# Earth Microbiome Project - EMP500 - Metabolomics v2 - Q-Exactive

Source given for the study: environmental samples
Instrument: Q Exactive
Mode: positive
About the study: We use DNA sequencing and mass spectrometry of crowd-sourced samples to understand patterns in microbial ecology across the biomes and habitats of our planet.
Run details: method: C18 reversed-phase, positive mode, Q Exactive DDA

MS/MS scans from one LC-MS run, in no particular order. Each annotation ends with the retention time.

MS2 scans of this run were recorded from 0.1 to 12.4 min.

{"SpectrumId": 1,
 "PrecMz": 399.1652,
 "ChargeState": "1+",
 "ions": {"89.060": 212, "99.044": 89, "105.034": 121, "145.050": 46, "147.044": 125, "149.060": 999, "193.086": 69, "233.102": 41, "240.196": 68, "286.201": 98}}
Likely formula C19H26O9 ([M+H]+, ion C19H27O9+). Class: Benzene and substituted derivatives. It comes off at 4.2 min.
Ranked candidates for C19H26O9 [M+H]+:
- 0.13 O=C(CCC(=O)OCCOCCOC(=O)c1ccccc1)OCCOCCO (in silico)
- 0.03 O=C(O)CCC(=O)OCCOCCOCCOCCOC(=O)c1ccccc1 (in silico)
- 0.84 other
Assigned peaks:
- 233.102 = C10H17O6+
- 193.086 = C11H13O3+
- 149.060 = C9H9O2+
- 147.044 = C9H7O2+
- 145.050 = C6H9O4+
- 105.034 = C7H5O+
- 99.044 = C5H7O2+
- 89.060 = C4H9O2+

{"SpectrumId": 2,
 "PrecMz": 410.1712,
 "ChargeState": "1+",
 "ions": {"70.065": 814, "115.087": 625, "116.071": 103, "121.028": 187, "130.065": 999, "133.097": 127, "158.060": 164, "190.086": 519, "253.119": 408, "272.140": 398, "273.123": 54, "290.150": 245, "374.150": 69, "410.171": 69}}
Likely formula C22H23N3O5 ([M+H]+, ion C22H24N3O5+). Class: Carboxylic acids and derivatives. It comes off at 4.4 min.
Assigned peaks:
- 410.171 = C22H24N3O5+ precursor
- 374.150 = C22H20N3O3+
- 290.150 = C15H20N3O3+
- 273.123 = C15H17N2O3+
- 272.140 = C15H18N3O2+
- 253.119 = C12H17N2O4+
- 190.086 = C11H12NO2+
- 158.060 = C10H8NO+
- 133.097 = C5H13N2O2+
- 130.065 = C9H8N+
- 121.028 = C7H5O2+
- 116.071 = C5H10NO2+
- 115.087 = C5H11N2O+
- 70.065 = C4H8N+

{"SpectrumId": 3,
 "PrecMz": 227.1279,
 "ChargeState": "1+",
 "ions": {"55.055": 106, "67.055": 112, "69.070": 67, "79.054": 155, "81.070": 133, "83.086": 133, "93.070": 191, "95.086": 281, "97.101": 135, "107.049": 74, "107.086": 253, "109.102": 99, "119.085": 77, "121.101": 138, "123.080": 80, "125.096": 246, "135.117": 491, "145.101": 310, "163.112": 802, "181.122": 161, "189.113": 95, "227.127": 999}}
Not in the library, but it fragments like Dodecanedioic acid (O=C(O)CCCCCCCCCCC(=O)O) offset by -4.0313 = -H4. (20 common, 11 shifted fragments) That gives C12H18O4 ([M+H]+). The scaffold is a hypothesis. It comes off at 3.9 min.
Assigned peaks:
- 227.127 = C12H19O4+ precursor
- 181.122 = C11H17O2+
- 163.112 = C11H15O+
- 145.101 = C11H13+
- 135.117 = C10H15+
- 125.096 = C8H13O+
- 119.085 = C9H11+
- 109.102 = C8H13+
- 107.086 = C8H11+
- 107.049 = C7H7O+
- 97.101 = C7H13+
- 95.086 = C7H11+
- 93.070 = C7H9+
- 83.086 = C6H11+
- 81.070 = C6H9+
- 79.054 = C6H7+
- 69.070 = C5H9+
- 67.055 = C5H7+
- 55.055 = C4H7+

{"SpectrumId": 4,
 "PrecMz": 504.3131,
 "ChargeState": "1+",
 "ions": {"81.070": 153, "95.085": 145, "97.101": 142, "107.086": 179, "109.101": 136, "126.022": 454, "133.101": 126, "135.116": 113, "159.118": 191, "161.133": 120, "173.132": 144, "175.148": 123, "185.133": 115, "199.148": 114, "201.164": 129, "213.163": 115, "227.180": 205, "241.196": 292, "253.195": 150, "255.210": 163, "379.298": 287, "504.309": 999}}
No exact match. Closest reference: Tauro-Obeticholic acid, CCC1C(O)C2C3CCC(C(C)CCC(=O)NCCS(=O)(=O)O)C3(C)CCC2C2(C)CCC(O)CC12 ([M+H-2H2O]+ 492.3142), shifted by +12.0000 (+C). 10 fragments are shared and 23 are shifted. That gives C29H46NO4S+. Treat the relationship as a lead only. It comes off at 5.3 min.
Assigned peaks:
- 504.309 = C29H46NO4S+ precursor
- 379.298 = C27H39O+
- 255.210 = C19H27+
- 241.196 = C18H25+
- 201.164 = C15H21+
- 199.148 = C15H19+
- 185.133 = C14H17+
- 175.148 = C13H19+
- 173.132 = C13H17+
- 161.133 = C12H17+
- 159.118 = C12H15+
- 135.116 = C10H15+
- 133.101 = C10H13+
- 126.022 = C2H8NO3S+
- 109.101 = C8H13+
- 107.086 = C8H11+
- 95.085 = C7H11+
- 81.070 = C6H9+

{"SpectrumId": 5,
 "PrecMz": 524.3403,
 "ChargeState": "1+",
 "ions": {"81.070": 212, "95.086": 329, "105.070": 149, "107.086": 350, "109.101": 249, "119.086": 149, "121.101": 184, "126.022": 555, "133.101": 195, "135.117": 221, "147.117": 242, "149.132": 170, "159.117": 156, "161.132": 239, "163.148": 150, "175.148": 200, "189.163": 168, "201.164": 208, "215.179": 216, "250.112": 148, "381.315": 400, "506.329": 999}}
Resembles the [M+H-H2O]+ spectrum of (((7a,12b)-7,12-dihydroxy-24-oxocholan-24-yl)amino)ethanesulfonic acid (CC(CCC(=O)NCCS(=O)(=O)O)C1CCC2C3C(O)CC4CCCCC4(C)C3CC(O)C12C, m/z 482.2935); the precursor differs by +C3H6. 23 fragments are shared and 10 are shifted. That gives C29H50NO5S+. The formula is firmer than the structure. It comes off at 5.2 min.
Assigned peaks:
- 381.315 = C27H41O+
- 250.112 = C10H20NO4S+
- 215.179 = C16H23+
- 201.164 = C15H21+
- 189.163 = C14H21+
- 175.148 = C13H19+
- 163.148 = C12H19+
- 161.132 = C12H17+
- 159.117 = C12H15+
- 149.132 = C11H17+
- 147.117 = C11H15+
- 135.117 = C10H15+
- 133.101 = C10H13+
- 126.022 = C2H8NO3S+
- 119.086 = C9H11+
- 109.101 = C8H13+
- 107.086 = C8H11+
- 105.070 = C8H9+
- 95.086 = C7H11+
- 81.070 = C6H9+

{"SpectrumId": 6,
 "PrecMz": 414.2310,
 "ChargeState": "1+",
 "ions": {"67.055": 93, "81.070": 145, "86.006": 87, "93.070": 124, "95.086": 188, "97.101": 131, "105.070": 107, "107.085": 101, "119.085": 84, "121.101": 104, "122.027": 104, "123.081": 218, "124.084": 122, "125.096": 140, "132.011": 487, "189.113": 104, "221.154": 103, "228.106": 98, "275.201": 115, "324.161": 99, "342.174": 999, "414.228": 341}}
Ion formula C21H36NO5S+; adduct and structure open. It comes off at 4.3 min.
Assigned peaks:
- 414.228 = C21H36NO5S+ precursor
- 342.174 = C17H28NO4S+
- 275.201 = C18H27O2+
- 228.106 = C11H18NO2S+
- 221.154 = C14H21O2+
- 189.113 = C9H17O4+
- 132.011 = C4H6NO2S+
- 125.096 = C8H13O+
- 123.081 = C8H11O+
- 122.027 = C3H8NO2S+
- 119.085 = C9H11+
- 107.085 = C8H11+
- 105.070 = C8H9+
- 97.101 = C7H13+
- 95.086 = C7H11+
- 93.070 = C7H9+
- 86.006 = C3H4NS+
- 81.070 = C6H9+
- 67.055 = C5H7+

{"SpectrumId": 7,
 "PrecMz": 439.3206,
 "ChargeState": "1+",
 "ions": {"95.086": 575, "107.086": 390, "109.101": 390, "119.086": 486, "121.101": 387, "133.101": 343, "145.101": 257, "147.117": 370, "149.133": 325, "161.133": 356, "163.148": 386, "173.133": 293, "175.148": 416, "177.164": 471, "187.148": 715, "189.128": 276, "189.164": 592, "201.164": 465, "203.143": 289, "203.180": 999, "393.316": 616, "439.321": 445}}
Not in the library, but it fragments like 3-Hydroxy-11-ursen-28,13-olide (CC1CCC23CCC4(C)C5(C)CCC6C(C)(C)C(O)CCC6(C)C5C=CC4(OC2=O)C3C1C) offset by -16.0313 = -CH4. (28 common, 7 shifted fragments) Ion C29H43O3+, neutral C29H42O3. Treat the relationship as a lead only. It comes off at 4.2 min.
Assigned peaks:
- 439.321 = C29H43O3+ precursor
- 393.316 = C28H41O+
- 203.180 = C15H23+
- 201.164 = C15H21+
- 189.164 = C14H21+
- 187.148 = C14H19+
- 177.164 = C13H21+
- 175.148 = C13H19+
- 173.133 = C13H17+
- 163.148 = C12H19+
- 161.133 = C12H17+
- 149.133 = C11H17+
- 147.117 = C11H15+
- 145.101 = C11H13+
- 133.101 = C10H13+
- 119.086 = C9H11+
- 109.101 = C8H13+
- 107.086 = C8H11+
- 95.086 = C7H11+

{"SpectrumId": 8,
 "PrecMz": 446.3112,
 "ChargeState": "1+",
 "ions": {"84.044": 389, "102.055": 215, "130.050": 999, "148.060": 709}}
Likely formula C23H43NO7 ([M+H]+, ion C23H44NO7+). Class: Carboxylic acids and derivatives. It comes off at 4.9 min.
Ranked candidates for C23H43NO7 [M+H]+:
- 0.06 CCCCCCCCC(O)C(O)CCCCCCCC(=O)NC(CCC(=O)O)C(=O)O (in silico)
- 0.05 O=C(O)CCC(NC(=O)CC(O)CCCCCCCCCCCCCCCO)C(=O)O (in silico)
- 0.05 CCCCCC(OC(=O)CCC(N)C(=O)O)C(O)CCCCCCCCCCC(=O)O
- 0.84 other
Assigned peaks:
- 148.060 = C5H10NO4+
- 130.050 = C5H8NO3+
- 102.055 = C4H8NO2+
- 84.044 = C4H6NO+

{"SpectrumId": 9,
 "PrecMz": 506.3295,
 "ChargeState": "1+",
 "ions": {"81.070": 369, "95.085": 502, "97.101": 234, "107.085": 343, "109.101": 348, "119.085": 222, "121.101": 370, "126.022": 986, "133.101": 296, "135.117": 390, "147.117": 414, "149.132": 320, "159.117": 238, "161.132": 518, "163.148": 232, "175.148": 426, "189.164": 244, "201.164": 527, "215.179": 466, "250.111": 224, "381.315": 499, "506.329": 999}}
Ion formula C29H48NO4S+; adduct and structure open. Class: Steroids and steroid derivatives. It comes off at 5.2 min.
Assigned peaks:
- 506.329 = C29H48NO4S+ precursor
- 381.315 = C27H41O+
- 250.111 = C10H20NO4S+
- 215.179 = C16H23+
- 201.164 = C15H21+
- 189.164 = C14H21+
- 175.148 = C13H19+
- 163.148 = C12H19+
- 161.132 = C12H17+
- 159.117 = C12H15+
- 149.132 = C11H17+
- 147.117 = C11H15+
- 135.117 = C10H15+
- 133.101 = C10H13+
- 126.022 = C2H8NO3S+
- 119.085 = C9H11+
- 109.101 = C8H13+
- 107.085 = C8H11+
- 97.101 = C7H13+
- 95.085 = C7H11+
- 81.070 = C6H9+

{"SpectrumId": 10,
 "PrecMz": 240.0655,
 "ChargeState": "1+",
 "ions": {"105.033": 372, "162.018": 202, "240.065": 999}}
Ion formula C14H10NO3+; adduct and structure open. It comes off at 5.3 min.
Assigned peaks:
- 240.065 = C14H10NO3+ precursor
- 105.033 = C7H5O+

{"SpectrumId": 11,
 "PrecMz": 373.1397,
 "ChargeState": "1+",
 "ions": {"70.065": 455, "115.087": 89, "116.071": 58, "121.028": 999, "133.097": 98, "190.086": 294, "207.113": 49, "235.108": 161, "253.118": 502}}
Likely formula C19H20N2O6 ([M+H]+, ion C19H21N2O6+). Class: Benzene and substituted derivatives. It comes off at 3.7 min.
Ranked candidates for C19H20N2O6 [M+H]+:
- 0.14 2,5-bis[(2-hydroxybenzoyl)amino]pentanoic acid, O=C(NCCCC(NC(=O)c1ccccc1O)C(=O)O)c1ccccc1O
- 0.04 2,5-bis[(4-hydroxybenzoyl)amino]pentanoic acid, O=C(NCCCC(NC(=O)c1ccc(O)cc1)C(=O)O)c1ccc(O)cc1
- 0.82 other
Assigned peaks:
- 253.118 = C12H17N2O4+
- 235.108 = C12H15N2O3+
- 207.113 = C11H15N2O2+
- 190.086 = C11H12NO2+
- 133.097 = C5H13N2O2+
- 121.028 = C7H5O2+
- 116.071 = C5H10NO2+
- 115.087 = C5H11N2O+
- 70.065 = C4H8N+

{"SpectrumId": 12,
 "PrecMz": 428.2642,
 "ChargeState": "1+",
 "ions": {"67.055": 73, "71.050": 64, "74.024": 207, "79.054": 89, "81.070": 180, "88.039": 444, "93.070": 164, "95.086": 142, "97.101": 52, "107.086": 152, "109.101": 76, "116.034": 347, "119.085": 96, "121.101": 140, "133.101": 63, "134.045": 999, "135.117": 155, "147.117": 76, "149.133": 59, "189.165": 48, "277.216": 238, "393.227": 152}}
Likely formula C22H37NO7 ([M+H]+, ion C22H38NO7+). Class: Carboxylic acids and derivatives. It comes off at 4.5 min.
Assigned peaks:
- 393.227 = C22H33O6+
- 277.216 = C18H29O2+
- 149.133 = C11H17+
- 147.117 = C11H15+
- 135.117 = C10H15+
- 134.045 = C4H8NO4+
- 133.101 = C10H13+
- 119.085 = C9H11+
- 116.034 = C4H6NO3+
- 109.101 = C8H13+
- 107.086 = C8H11+
- 97.101 = C7H13+
- 95.086 = C7H11+
- 93.070 = C7H9+
- 88.039 = C3H6NO2+
- 81.070 = C6H9+
- 79.054 = C6H7+
- 74.024 = C2H4NO2+
- 71.050 = C4H7O+
- 67.055 = C5H7+

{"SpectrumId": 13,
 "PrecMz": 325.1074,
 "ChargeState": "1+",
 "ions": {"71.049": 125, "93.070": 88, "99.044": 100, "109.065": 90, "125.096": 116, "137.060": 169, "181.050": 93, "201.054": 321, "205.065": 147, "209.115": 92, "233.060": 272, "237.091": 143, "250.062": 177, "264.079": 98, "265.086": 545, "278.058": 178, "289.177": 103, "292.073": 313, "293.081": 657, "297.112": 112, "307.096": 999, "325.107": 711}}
Ion formula C19H17O5+; adduct and structure open. It comes off at 3.8 min.
Assigned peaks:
- 325.107 = C19H17O5+ precursor
- 307.096 = C19H15O4+
- 297.112 = C18H17O4+
- 293.081 = C18H13O4+
- 292.073 = C18H12O4+•
- 278.058 = C17H10O4+•
- 265.086 = C17H13O3+
- 250.062 = C16H10O3+•
- 237.091 = C16H13O2+
- 233.060 = C16H9O2+
- 205.065 = C15H9O+
- 201.054 = C12H9O3+
- 181.050 = C9H9O4+
- 137.060 = C8H9O2+
- 109.065 = C7H9O+
- 99.044 = C5H7O2+
- 93.070 = C7H9+
- 71.049 = C4H7O+

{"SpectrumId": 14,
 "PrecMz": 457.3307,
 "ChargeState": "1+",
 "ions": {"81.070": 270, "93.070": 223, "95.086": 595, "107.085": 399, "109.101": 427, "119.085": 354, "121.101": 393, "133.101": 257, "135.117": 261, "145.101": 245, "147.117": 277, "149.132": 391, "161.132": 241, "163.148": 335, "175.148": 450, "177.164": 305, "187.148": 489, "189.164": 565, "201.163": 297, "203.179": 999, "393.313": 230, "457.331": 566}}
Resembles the [M+H]+ spectrum of Betulonic acid (C=C(C)C1CCC2(C(=O)O)CCC3(C)C(CCC4C5(C)CCC(=O)C(C)(C)C5CCC43C)C12, m/z 455.3520); the precursor differs by +O -CH2. 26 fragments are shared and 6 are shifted. Formula C29H44O4, [M+H]+. Treat the relationship as a lead only. It comes off at 4.7 min.
Assigned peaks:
- 457.331 = C29H45O4+ precursor
- 203.179 = C15H23+
- 201.163 = C15H21+
- 189.164 = C14H21+
- 187.148 = C14H19+
- 177.164 = C13H21+
- 175.148 = C13H19+
- 163.148 = C12H19+
- 161.132 = C12H17+
- 149.132 = C11H17+
- 147.117 = C11H15+
- 145.101 = C11H13+
- 135.117 = C10H15+
- 133.101 = C10H13+
- 119.085 = C9H11+
- 109.101 = C8H13+
- 107.085 = C8H11+
- 95.086 = C7H11+
- 93.070 = C7H9+
- 81.070 = C6H9+

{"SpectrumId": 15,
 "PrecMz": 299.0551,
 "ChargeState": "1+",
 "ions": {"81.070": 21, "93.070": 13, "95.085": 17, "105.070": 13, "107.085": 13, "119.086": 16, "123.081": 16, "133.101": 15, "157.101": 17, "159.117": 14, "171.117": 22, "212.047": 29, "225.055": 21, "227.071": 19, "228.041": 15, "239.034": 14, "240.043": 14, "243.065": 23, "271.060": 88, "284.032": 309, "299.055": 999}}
Likely formula C16H10O6 ([M+H]+, ion C16H11O6+). It comes off at 4.3 min.
Ranked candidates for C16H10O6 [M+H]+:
- 0.16 1,9-dihydroxy-3-methoxy-[1]benzofuro[3,2-c]chromen-6-one, COc1cc(O)c2c(c1)oc(=O)c1c3ccc(O)cc3oc21
- 0.07 3,8-dihydroxy-9-methoxy-[1]benzofuro[3,2-c]chromen-6-one, COc1cc2oc3c4ccc(O)cc4oc(=O)c3c2cc1O
- 0.07 Trifoliol, COc1cc(O)c2c(c1)oc1c3ccc(O)cc3oc(=O)c12
- 0.05 COc1cc2oc(=O)c3cc(OC)cc4oc(=O)c(c1)c2c43
- 0.04 Isotrifoliol, COc1cc(O)cc2oc(=O)c3c4ccc(O)cc4oc3c12
- 0.61 other
Assigned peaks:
- 299.055 = C16H11O6+ precursor
- 284.032 = C15H8O6+•
- 271.060 = C15H11O5+
- 243.065 = C14H11O4+
- 227.071 = C14H11O3+
- 225.055 = C14H9O3+

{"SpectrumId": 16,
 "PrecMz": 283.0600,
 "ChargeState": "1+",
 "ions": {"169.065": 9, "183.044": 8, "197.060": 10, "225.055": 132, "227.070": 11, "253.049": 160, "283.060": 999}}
Likely formula C16H10O5 ([M+H]+, ion C16H11O5+). Class: Isoflavonoids. It comes off at 4.5 min.
Ranked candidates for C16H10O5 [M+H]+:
- 0.21 Pseudobaptigenin, O=c1c(-c2ccc3c(c2)OCO3)coc2cc(O)ccc12
- 0.06 Dehydromaackiain, Oc1ccc2c(c1)OCc1c-2oc2cc3c(cc12)OCO3
- 0.73 other
Assigned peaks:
- 283.060 = C16H11O5+ precursor
- 253.049 = C15H9O4+
- 227.070 = C14H11O3+
- 225.055 = C14H9O3+
- 197.060 = C13H9O2+
- 183.044 = C12H7O2+
- 169.065 = C12H9O+

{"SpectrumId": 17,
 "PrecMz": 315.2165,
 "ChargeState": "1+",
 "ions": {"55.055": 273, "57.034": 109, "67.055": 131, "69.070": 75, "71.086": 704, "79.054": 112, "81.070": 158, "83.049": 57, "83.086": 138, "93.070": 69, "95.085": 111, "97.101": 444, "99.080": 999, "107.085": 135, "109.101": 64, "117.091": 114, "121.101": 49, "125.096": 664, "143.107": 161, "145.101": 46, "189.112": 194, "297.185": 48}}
Best ion formula, uncertain: C17H31O5+. It comes off at 5.4 min.
Assigned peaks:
- 189.112 = C9H17O4+
- 145.101 = C11H13+
- 143.107 = C8H15O2+
- 125.096 = C8H13O+
- 117.091 = C6H13O2+
- 109.101 = C8H13+
- 107.085 = C8H11+
- 99.080 = C6H11O+
- 97.101 = C7H13+
- 95.085 = C7H11+
- 93.070 = C7H9+
- 83.086 = C6H11+
- 83.049 = C5H7O+
- 81.070 = C6H9+
- 79.054 = C6H7+
- 71.086 = C5H11+
- 69.070 = C5H9+
- 67.055 = C5H7+
- 57.034 = C3H5O+
- 55.055 = C4H7+

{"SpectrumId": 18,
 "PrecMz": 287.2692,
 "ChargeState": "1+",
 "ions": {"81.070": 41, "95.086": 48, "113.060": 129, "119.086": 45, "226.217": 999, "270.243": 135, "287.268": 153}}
Likely formula C16H34N2O2 ([M+H]+, ion C16H35N2O2+). It comes off at 4.9 min.
Assigned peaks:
- 287.268 = C16H35N2O2+ precursor
- 270.243 = C16H32NO2+
- 226.217 = C14H28NO+
- 119.086 = C9H11+
- 113.060 = C6H9O2+
- 95.086 = C7H11+
- 81.070 = C6H9+

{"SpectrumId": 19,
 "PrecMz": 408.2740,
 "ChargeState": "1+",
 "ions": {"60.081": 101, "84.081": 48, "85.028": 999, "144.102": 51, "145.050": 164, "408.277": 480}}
Level 3: CAR 16:4;O | C23H37NO5 | [M+H]+. It comes off at 4.9 min.
Assigned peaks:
- 408.277 = C23H38NO5+ precursor
- 145.050 = C6H9O4+
- 144.102 = C7H14NO2+
- 85.028 = C4H5O2+
- 84.081 = C5H10N+
- 60.081 = C3H10N+

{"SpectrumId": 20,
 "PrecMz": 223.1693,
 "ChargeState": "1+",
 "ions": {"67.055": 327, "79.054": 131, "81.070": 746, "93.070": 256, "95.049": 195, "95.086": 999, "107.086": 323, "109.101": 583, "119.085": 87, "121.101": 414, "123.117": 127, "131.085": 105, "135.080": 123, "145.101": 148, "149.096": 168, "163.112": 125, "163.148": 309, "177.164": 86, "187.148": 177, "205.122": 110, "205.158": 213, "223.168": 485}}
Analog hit: b-Caryophyllene oxide | C=C1CCC2OC2(C)CCC2C1CC2(C)C | [M+H]+ | delta +1.9793 | +O -CH2. 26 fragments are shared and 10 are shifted. Ion C14H23O2+, neutral C14H22O2. The scaffold is a hypothesis. It comes off at 4.9 min.
Assigned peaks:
- 223.168 = C14H23O2+ precursor
- 205.158 = C14H21O+
- 177.164 = C13H21+
- 163.148 = C12H19+
- 163.112 = C11H15O+
- 149.096 = C10H13O+
- 145.101 = C11H13+
- 135.080 = C9H11O+
- 123.117 = C9H15+
- 119.085 = C9H11+
- 109.101 = C8H13+
- 107.086 = C8H11+
- 95.086 = C7H11+
- 95.049 = C6H7O+
- 93.070 = C7H9+
- 81.070 = C6H9+
- 79.054 = C6H7+
- 67.055 = C5H7+

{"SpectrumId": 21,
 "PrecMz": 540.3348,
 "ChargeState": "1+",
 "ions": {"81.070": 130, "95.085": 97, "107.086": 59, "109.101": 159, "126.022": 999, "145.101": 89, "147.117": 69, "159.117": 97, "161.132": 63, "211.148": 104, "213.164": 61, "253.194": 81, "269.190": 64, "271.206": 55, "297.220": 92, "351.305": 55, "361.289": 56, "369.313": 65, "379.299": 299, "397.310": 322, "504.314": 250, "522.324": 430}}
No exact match. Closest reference: taurohyocholic acid, CC(CCC(=O)NCCS(=O)(=O)O)C1CCC2C3C(O)C(O)C4CC(O)CCC4(C)C3CCC12C ([M+H-H2O]+ 498.2884), shifted by +42.0470 (+C3H6). 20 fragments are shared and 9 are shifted. Ion formula C29H50NO6S+. The link is tentative. It comes off at 4.9 min.
Assigned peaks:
- 522.324 = C29H48NO5S+
- 504.314 = C29H46NO4S+
- 397.310 = C27H41O2+
- 379.299 = C27H39O+
- 361.289 = C27H37+
- 271.206 = C19H27O+
- 269.190 = C19H25O+
- 253.194 = C19H25+
- 213.164 = C16H21+
- 211.148 = C16H19+
- 161.132 = C12H17+
- 159.117 = C12H15+
- 147.117 = C11H15+
- 145.101 = C11H13+
- 126.022 = C2H8NO3S+
- 109.101 = C8H13+
- 95.085 = C7H11+
- 81.070 = C6H9+

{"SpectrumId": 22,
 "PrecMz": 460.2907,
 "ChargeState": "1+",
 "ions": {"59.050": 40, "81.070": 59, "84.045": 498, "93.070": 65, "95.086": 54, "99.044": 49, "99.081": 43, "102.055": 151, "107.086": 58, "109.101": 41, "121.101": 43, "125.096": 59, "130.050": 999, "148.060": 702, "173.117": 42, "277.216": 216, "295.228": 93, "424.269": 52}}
Likely formula C23H41NO8 ([M+H]+, ion C23H42NO8+). Class: Carboxylic acids and derivatives. It comes off at 4.0 min.
Assigned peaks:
- 424.269 = C23H38NO6+
- 295.228 = C18H31O3+
- 277.216 = C18H29O2+
- 173.117 = C9H17O3+
- 148.060 = C5H10NO4+
- 130.050 = C5H8NO3+
- 125.096 = C8H13O+
- 109.101 = C8H13+
- 107.086 = C8H11+
- 102.055 = C4H8NO2+
- 99.081 = C6H11O+
- 99.044 = C5H7O2+
- 95.086 = C7H11+
- 93.070 = C7H9+
- 84.045 = C4H6NO+
- 81.070 = C6H9+
- 59.050 = C3H7O+

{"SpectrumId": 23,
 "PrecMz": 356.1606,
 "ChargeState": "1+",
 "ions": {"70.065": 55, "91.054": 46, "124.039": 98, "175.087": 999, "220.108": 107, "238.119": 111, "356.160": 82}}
Likely formula C19H21N3O4 ([M+H]+, ion C19H22N3O4+). It comes off at 3.7 min.
Assigned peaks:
- 356.160 = C19H22N3O4+ precursor
- 238.119 = C11H16N3O3+
- 220.108 = C11H14N3O2+
- 175.087 = C10H11N2O+
- 124.039 = C6H6NO2+
- 91.054 = C7H7+
- 70.065 = C4H8N+

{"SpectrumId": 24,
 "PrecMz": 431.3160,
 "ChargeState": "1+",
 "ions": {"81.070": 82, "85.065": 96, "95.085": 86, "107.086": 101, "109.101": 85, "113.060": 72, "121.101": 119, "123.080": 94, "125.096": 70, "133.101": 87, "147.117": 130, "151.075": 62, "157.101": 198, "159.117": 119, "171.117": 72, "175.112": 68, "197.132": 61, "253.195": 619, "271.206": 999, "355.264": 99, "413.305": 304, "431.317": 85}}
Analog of diosgenin (CC1CCC2(OC1)OC1CC3C4CC=C5CC(O)CCC5(C)C4CCC3(C)C1C2C); mass difference +15.9949, +O. 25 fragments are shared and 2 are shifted. Ion C27H43O4+, neutral C27H42O4. The formula is firmer than the structure. It comes off at 4.0 min.
Assigned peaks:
- 431.317 = C27H43O4+ precursor
- 271.206 = C19H27O+
- 253.195 = C19H25+
- 197.132 = C15H17+
- 175.112 = C12H15O+
- 171.117 = C13H15+
- 159.117 = C12H15+
- 157.101 = C12H13+
- 147.117 = C11H15+
- 133.101 = C10H13+
- 125.096 = C8H13O+
- 123.080 = C8H11O+
- 109.101 = C8H13+
- 107.086 = C8H11+
- 95.085 = C7H11+
- 81.070 = C6H9+
